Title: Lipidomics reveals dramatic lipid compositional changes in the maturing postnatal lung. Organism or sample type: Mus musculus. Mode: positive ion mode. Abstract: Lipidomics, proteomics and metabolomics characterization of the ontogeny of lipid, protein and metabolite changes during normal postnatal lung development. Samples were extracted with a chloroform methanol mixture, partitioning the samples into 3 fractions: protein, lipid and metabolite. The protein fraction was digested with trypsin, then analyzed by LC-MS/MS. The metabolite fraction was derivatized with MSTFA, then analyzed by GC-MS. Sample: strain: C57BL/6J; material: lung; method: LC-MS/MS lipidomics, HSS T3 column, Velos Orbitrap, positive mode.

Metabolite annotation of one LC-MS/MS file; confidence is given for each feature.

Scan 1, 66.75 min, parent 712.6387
1. 467.406 / 100% = C29H55O4+
2. 439.375 / 77% = C27H51O4+
3. 523.468 / 59% = C33H63O4+
4. 495.437 / 39% = C31H59O4+
5. 95.085 / 24% = C7H11+
6. 109.101 / 19% = C8H13+
7. 211.204 / 16% = C14H27O+
8. 155.142 / 13% = C10H19O+
9. 123.116 / 9% = C9H15+
10. 137.132 / 7% = C10H17+
11. 97.100 / 7% = C7H13+
12. 239.235 / 7% = C16H31O+
13. 551.501 / 6% = C35H67O4+
14. 183.173 / 6% = C12H23O+
15. 111.117 / 4%
Annotation?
Lipid: TG 40:0 (C43H82O6, [M+NH4]+).

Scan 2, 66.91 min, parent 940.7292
1. 95.085 / 100% = C7H11+
2. 119.085 / 99% = C9H11+
3. 91.054 / 99% = C7H7+
4. 131.085 / 96% = C10H11+
5. 105.069 / 92% = C8H9+
6. 93.069 / 82% = C7H9+
7. 337.272 / 77% = C21H37O3+
8. 133.100 / 73% = C10H13+
9. 121.101 / 69% = C9H13+
10. 145.100 / 67% = C11H13+
11. 117.069 / 63% = C9H9+
12. 107.085 / 62% = C8H11+
13. 161.132 / 61% = C12H17+
14. 595.468 / 55% = C39H63O4+
15. 109.101 / 54% = C8H13+
16. 201.162 / 54% = C15H21+
17. 159.116 / 48% = C12H15+
18. 621.483 / 45% = C41H65O4+
Annotation?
triacylglycerol; TG 58:12; C61H94O6; [M+NH4]+.

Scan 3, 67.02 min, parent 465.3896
1. 95.085 / 100% = C7H11+
2. 109.101 / 80% = C8H13+
3. 127.111 / 62% = C8H15O+
4. 121.100 / 53% = C9H13+
5. 135.116 / 52% = C10H15+
6. 465.392 / 45% = precursor
7. 97.101 / 38% = C7H13+
8. 155.142 / 25% = C10H19O+
9. 149.132 / 25% = C11H17+
10. 93.069 / 21% = C7H9+
11. 107.085 / 20% = C8H11+
12. 123.116 / 20% = C9H15+
13. 137.132 / 20% = C10H17+
14. 111.116 / 15% = C8H15+
15. 265.251 / 11% = C18H33O+
16. 163.147 / 8% = C12H19+
17. 237.220 / 8% = C16H29O+
18. 247.240 / 7% = C18H31+
What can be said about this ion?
Ion formula C29H53O4+; adduct and structure open. Estimated probability 0.98.

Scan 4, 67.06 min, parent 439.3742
1. 439.375 / 100% = precursor
2. 127.111 / 52% = C8H15O+
3. 109.101 / 42% = C8H13+
4. 95.085 / 34% = C7H11+
5. 239.235 / 12% = C16H31O+
6. 123.116 / 12% = C9H15+
7. 97.101 / 11% = C7H13+
8. 99.080 / 7% = C6H11O+
9. 137.132 / 6% = C10H17+
10. 383.137 / 6%
11. 197.079 / 4%
12. 111.116 / 4% = C8H15+
13. 155.142 / 3% = C10H19O+
14. 327.075 / 3%
15. 221.224 / 3% = C16H29+
16. 151.147 / 2% = C11H19+
17. 125.131 / 2%
18. 211.203 / 2%
What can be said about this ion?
C27H51O4+; most likely C27H52O5 as [M+H-H2O]+. No structure assigned. Estimated probability 0.94.

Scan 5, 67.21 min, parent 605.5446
1. 605.547 / 100% = precursor
2. 95.085 / 74% = C7H11+
3. 109.101 / 54% = C8H13+
4. 97.101 / 40% = C7H13+
5. 121.101 / 30% = C9H13+
6. 135.116 / 28% = C10H15+
7. 265.251 / 25% = C18H33O+
8. 123.116 / 23% = C9H15+
9. 111.116 / 20% = C8H15+
10. 149.132 / 14% = C11H17+
11. 247.240 / 11% = C18H31+
12. 137.132 / 11% = C10H17+
13. 93.069 / 10% = C7H9+
14. 107.085 / 8% = C8H11+
15. 267.267 / 8% = C18H35O+
16. 151.147 / 7% = C11H19+
17. 165.163 / 7% = C12H21+
18. 163.147 / 6% = C12H19+
What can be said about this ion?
C39H73O4+; most likely C39H74O5 as [M+H-H2O]+. No structure assigned. Class: Glycerolipids. Estimated probability 0.95.

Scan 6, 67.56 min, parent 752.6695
1. 479.406 / 100% = C30H55O4+
2. 453.391 / 74% = C28H53O4+
3. 577.515 / 59% = C37H69O4+
4. 95.085 / 37% = C7H11+
5. 563.499 / 27% = C36H67O4+
6. 109.101 / 23% = C8H13+
7. 141.126 / 20% = C9H17O+
8. 123.116 / 20% = C9H15+
9. 481.423 / 19% = C30H57O4+
10. 265.251 / 19% = C18H33O+
11. 493.423 / 19% = C31H57O4+
12. 507.437 / 18% = C32H59O4+
13. 121.100 / 16% = C9H13+
14. 467.407 / 16% = C29H55O4+
15. 135.116 / 14% = C10H15+
16. 97.101 / 13% = C7H13+
17. 549.486 / 12% = C35H65O4+
18. 239.235 / 11% = C16H31O+
What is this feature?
Lipid: TG 43:1 (C46H86O6, [M+NH4]+).

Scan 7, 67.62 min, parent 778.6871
1. 184.072 / 100%
2. 479.406 / 45% = C30H55O4+
3. 507.437 / 44% = C32H59O4+
4. 481.422 / 34% = C30H57O4+
5. 654.612 / 32%
6. 95.085 / 32% = C7H11+
7. 493.422 / 27% = C31H57O4+
8. 533.453 / 25% = C34H61O4+
9. 185.076 / 21%
10. 109.101 / 19% = C8H13+
11. 575.500 / 19% = C37H67O4+
12. 505.422 / 19% = C32H57O4+
13. 547.469 / 18% = C35H63O4+
14. 519.438 / 17% = C33H59O4+
15. 561.484 / 16% = C36H65O4+
16. 535.469 / 16% = C34H63O4+
17. 522.521 / 15% = C34H68NO2+
18. 121.101 / 14% = C9H13+
What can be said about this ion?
triacylglycerol; TG 45:2; C48H88O6; [M+NH4]+.

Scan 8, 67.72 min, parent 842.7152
1. 547.468 / 100% = C35H63O4+
2. 545.453 / 84% = C35H61O4+
3. 571.468 / 69% = C37H63O4+
4. 597.483 / 42% = C39H65O4+
5. 95.085 / 40% = C7H11+
6. 121.100 / 33% = C9H13+
7. 109.101 / 31% = C8H13+
8. 261.219 / 28% = C18H29O+
9. 135.116 / 28% = C10H15+
10. 599.499 / 23% = C39H67O4+
11. 184.072 / 22%
12. 263.235 / 18% = C18H31O+
13. 123.116 / 17% = C9H15+
14. 149.132 / 16% = C11H17+
15. 107.085 / 15% = C8H11+
16. 93.069 / 14% = C7H9+
17. 133.100 / 14% = C10H13+
18. 573.483 / 13% = C37H65O4+
Identity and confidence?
Lipid: TG 50:5 (C53H92O6, [M+NH4]+).

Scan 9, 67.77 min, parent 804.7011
1. 184.072 / 100%
2. 507.437 / 39% = C32H59O4+
3. 533.453 / 37% = C34H61O4+
4. 519.437 / 20% = C33H59O4+
5. 95.085 / 19% = C7H11+
6. 109.101 / 16% = C8H13+
7. 505.421 / 14% = C32H57O4+
8. 573.484 / 13% = C37H65O4+
9. 185.075 / 13%
10. 561.484 / 13% = C36H65O4+
11. 547.468 / 11% = C35H63O4+
12. 121.100 / 11% = C9H13+
13. 135.116 / 10% = C10H15+
14. 123.116 / 9% = C9H15+
15. 587.500 / 8% = C38H67O4+
16. 601.516 / 8% = C39H69O4+
17. 263.235 / 8% = C18H31O+
18. 559.468 / 7% = C36H63O4+
What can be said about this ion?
[M+NH4]+ of TG 47:3, C50H90O6 (rule-based lipid annotation).

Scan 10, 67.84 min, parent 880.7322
1. 184.072 / 100%
2. 547.469 / 52% = C35H63O4+
3. 95.085 / 43% = C7H11+
4. 121.101 / 33% = C9H13+
5. 109.101 / 28% = C8H13+
6. 135.116 / 26% = C10H15+
7. 583.468 / 23% = C38H63O4+
8. 133.101 / 21% = C10H13+
9. 93.069 / 19% = C7H9+
10. 107.085 / 19% = C8H11+
11. 119.085 / 18% = C9H11+
12. 123.116 / 17% = C9H15+
13. 131.085 / 16% = C10H11+
14. 161.132 / 16% = C12H17+
15. 91.054 / 16% = C7H7+
16. 587.500 / 14% = C38H67O4+
17. 337.272 / 14% = C21H37O3+
18. 105.069 / 14% = C8H9+
Best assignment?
[M+NH4]+ of TG 53:7, C56H94O6 (rule-based lipid annotation).

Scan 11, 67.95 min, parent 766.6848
1. 521.453 / 100% = C33H61O4+
2. 495.437 / 55% = C31H59O4+
3. 493.422 / 36% = C31H57O4+
4. 549.484 / 32% = C35H65O4+
5. 95.085 / 24% = C7H11+
6. 109.101 / 18% = C8H13+
7. 467.406 / 17% = C29H55O4+
8. 211.204 / 14% = C14H27O+
9. 237.220 / 12% = C16H29O+
10. 123.116 / 12% = C9H15+
11. 97.101 / 10% = C7H13+
12. 135.116 / 9% = C10H15+
13. 121.100 / 8% = C9H13+
14. 137.132 / 7% = C10H17+
15. 577.514 / 7% = C37H69O4+
16. 111.116 / 7% = C8H15+
17. 183.173 / 5% = C12H23O+
18. 523.467 / 4% = C33H63O4+
Best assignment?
Level 3: TG 44:1 | C47H88O6 | [M+NH4]+.

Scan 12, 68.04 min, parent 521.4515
1. 521.453 / 100% = precursor
2. 95.085 / 89% = C7H11+
3. 109.101 / 59% = C8H13+
4. 121.100 / 39% = C9H13+
5. 135.116 / 36% = C10H15+
6. 97.101 / 34% = C7H13+
7. 123.116 / 32% = C9H15+
8. 137.132 / 20% = C10H17+
9. 111.116 / 20% = C8H15+
10. 237.220 / 20% = C16H29O+
11. 211.204 / 18% = C14H27O+
12. 149.131 / 16% = C11H17+
13. 107.085 / 13% = C8H11+
14. 93.069 / 12% = C7H9+
15. 219.209 / 11% = C16H27+
16. 163.147 / 6% = C12H19+
17. 139.111 / 5% = C9H15O+
18. 111.080 / 5% = C7H11O+
What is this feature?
Ion formula C33H61O4+; adduct and structure open. Class: Glycerolipids. Estimated probability 1.00.
